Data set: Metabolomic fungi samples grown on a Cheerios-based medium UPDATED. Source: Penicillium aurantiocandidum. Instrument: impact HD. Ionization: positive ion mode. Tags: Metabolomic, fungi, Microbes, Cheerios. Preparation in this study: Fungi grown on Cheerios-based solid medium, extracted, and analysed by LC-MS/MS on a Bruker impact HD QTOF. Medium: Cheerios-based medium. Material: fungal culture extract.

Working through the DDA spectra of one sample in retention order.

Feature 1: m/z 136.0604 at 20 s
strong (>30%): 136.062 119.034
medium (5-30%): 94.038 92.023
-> Ion formula C5H6N5+; adduct and structure open.
Peak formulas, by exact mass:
119.034 = C5H3N4+ loss of NH3
92.023 = C4H2N3+ loss of CH4N2

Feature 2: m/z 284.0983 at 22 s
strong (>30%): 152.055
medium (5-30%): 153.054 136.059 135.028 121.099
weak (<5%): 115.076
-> Ion C10H14N5O5+, likely [M+H]+ of C10H13N5O5; structure open.
Peak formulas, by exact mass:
152.055 = C5H6N5O+
136.059 = C4H10NO4+
Ranked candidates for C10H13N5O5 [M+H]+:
Guanosine, Nc1nc2c(ncn2C2OC(CO)C(O)C2O)c(=O)[nH]1 (0.41)
none of these (0.59)

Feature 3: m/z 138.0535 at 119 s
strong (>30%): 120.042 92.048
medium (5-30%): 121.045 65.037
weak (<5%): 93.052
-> Ion formula C7H8NO2+; adduct and structure open.
Peak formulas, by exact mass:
120.042 = C7H6NO+ loss of H2O
92.048 = C6H6N+ loss of CH2O2
65.037 = C5H5+ loss of C2H3NO2

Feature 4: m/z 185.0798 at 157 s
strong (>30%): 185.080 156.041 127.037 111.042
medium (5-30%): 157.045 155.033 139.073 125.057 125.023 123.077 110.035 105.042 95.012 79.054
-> Ion formula C9H13O4+; adduct and structure open.
Peak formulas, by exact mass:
185.080 = precursor
156.041 = C7H8O4+•
155.033 = C7H7O4+ loss of C2H6
139.073 = C8H11O2+ loss of CH2O2
127.037 = C6H7O3+ loss of C3H6O
110.035 = C6H6O2+•
95.012 = C5H3O2+ loss of C4H10O2
79.054 = C6H7+

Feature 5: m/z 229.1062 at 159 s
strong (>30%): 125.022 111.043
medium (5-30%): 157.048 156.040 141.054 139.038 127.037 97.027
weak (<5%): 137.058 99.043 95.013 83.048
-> Formula C11H16O5, ion [M+H]+. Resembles LL-P880gamma (CCCC(O)C(O)c1cc(OC)cc(=O)o1) but not peak for peak; possibly an isomer.
Peak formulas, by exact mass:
157.048 = C7H9O4+ loss of C4H8O
141.054 = C7H9O3+ loss of C4H8O2
139.038 = C7H7O3+ loss of C4H10O2
137.058 = C8H9O2+ loss of C3H8O3
127.037 = C6H7O3+
125.022 = C6H5O3+
111.043 = C6H7O2+
99.043 = C5H7O2+
97.027 = C5H5O2+

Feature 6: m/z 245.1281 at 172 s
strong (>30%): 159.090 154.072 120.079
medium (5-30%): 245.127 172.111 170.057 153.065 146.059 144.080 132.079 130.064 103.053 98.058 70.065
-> Ion formula C14H17N2O2+; adduct and structure open.
Peak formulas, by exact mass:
245.127 = precursor
172.111 = C12H14N+ loss of C2H3NO2
159.090 = C10H11N2+ loss of C4H6O2
154.072 = C7H10N2O2+•
153.065 = C7H9N2O2+ loss of C7H8
146.059 = C9H8NO+ loss of C5H9NO
132.079 = C9H10N+
130.064 = C9H8N+
120.079 = C8H10N+
103.053 = C8H7+
98.058 = C5H8NO+
70.065 = C4H8N+

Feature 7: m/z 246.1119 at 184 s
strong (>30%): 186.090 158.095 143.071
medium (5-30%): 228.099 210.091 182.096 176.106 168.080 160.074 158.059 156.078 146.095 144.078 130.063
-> Ion formula C14H16NO3+; adduct and structure open.
Peak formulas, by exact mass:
228.099 = C14H14NO2+ loss of H2O
186.090 = C12H12NO+ loss of C2H4O2
176.106 = C11H14NO+ loss of C3H2O2
168.080 = C12H10N+ loss of C2H6O3
160.074 = C10H10NO+ loss of C4H6O2
158.095 = C11H12N+ loss of C3H4O3
158.059 = C10H8NO+ loss of C4H8O2
156.078 = C11H10N+ loss of C3H6O3
146.095 = C10H12N+
144.078 = C10H10N+
143.071 = C10H9N+•
130.063 = C9H8N+

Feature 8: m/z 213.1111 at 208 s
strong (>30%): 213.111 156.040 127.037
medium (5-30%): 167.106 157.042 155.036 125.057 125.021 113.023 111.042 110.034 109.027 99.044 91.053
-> Ion C11H17O4+, likely [M+H]+ of C11H16O4; structure open.
Peak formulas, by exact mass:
213.111 = precursor
167.106 = C10H15O2+ loss of CH2O2
156.040 = C7H8O4+•
127.037 = C6H7O3+ loss of C5H10O
113.023 = C5H5O3+
109.027 = C6H5O2+
99.044 = C5H7O2+
91.053 = C7H7+
Ranked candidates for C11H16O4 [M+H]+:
CCCCC(O)c1cc(OC)cc(=O)o1 (0.43)
none of these (0.57)

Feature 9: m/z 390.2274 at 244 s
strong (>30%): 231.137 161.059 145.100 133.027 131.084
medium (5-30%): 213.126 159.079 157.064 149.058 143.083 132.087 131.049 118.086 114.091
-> Ion formula C22H32NO5+; adduct and structure open.
Peak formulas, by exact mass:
213.126 = C15H17O+
161.059 = C10H9O2+
159.079 = C11H11O+
157.064 = C11H9O+
149.058 = C9H9O2+
145.100 = C11H13+
143.083 = C11H11+
133.027 = C8H5O2+
131.084 = C10H11+
131.049 = C9H7O+
118.086 = C5H12NO2+
114.091 = C6H12NO+

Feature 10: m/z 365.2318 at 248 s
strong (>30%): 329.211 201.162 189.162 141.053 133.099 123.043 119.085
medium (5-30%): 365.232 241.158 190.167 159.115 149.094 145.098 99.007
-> Ion C21H33O5+, likely [M+H]+ of C21H32O5; structure open. Likely class: Naphthopyrans.
Peak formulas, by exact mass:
365.232 = precursor
201.162 = C15H21+
189.162 = C14H21+
159.115 = C12H15+
141.053 = C7H9O3+
133.099 = C10H13+
119.085 = C9H11+
99.007 = C4H3O3+
Ranked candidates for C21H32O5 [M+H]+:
Talarolutin B, CC1CC(=O)C2=C(O1)OC1(C)CCC3C(C)(C)C(O)CC(O)C3(C)C1C2 (0.44)
CC1CC(=O)C2=C(O1)OC1(C)C(O)CC3C(C)(C)C(O)CCC3(C)C1C2 (0.20)
none of these (0.36)

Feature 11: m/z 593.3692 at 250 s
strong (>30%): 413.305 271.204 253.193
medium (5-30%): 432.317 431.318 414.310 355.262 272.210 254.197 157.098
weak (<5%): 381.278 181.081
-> Ion C33H53O9+, likely [M+H]+ of C33H52O9; structure open.
Peak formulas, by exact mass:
381.278 = C19H41O7+
271.204 = C19H27O+
253.193 = C19H25+

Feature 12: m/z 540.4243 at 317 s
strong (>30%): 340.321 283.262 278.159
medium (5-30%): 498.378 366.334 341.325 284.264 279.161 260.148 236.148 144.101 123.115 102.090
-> Fragments are those of a lyso-DGTS or lyso-DGTA betaine lipid. Mass fits LDGTS 21:2, C31H57NO6, as [M+H]+.
Peak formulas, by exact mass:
366.334 = C23H44NO2+
260.148 = C12H22NO5+
236.148 = C10H22NO5+
144.101 = C7H14NO2+
123.115 = C9H15+
102.090 = C5H12NO+

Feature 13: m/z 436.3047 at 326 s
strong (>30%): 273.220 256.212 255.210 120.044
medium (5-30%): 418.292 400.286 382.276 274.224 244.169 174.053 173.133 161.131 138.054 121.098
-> Ion formula C25H42NO5+; adduct and structure open.
Peak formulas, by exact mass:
418.292 = C25H40NO4+ loss of H2O
273.220 = C19H29O+
174.053 = C10H8NO2+
161.131 = C12H17+

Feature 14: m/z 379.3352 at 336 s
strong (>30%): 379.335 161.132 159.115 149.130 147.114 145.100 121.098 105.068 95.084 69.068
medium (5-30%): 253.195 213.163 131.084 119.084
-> Ion formula C28H43+; adduct and structure open.
Peak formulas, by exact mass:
379.335 = precursor
213.163 = C16H21+
161.132 = C12H17+
159.115 = C12H15+
149.130 = C11H17+
145.100 = C11H13+
131.084 = C10H11+
119.084 = C9H11+
105.068 = C8H9+
95.084 = C7H11+
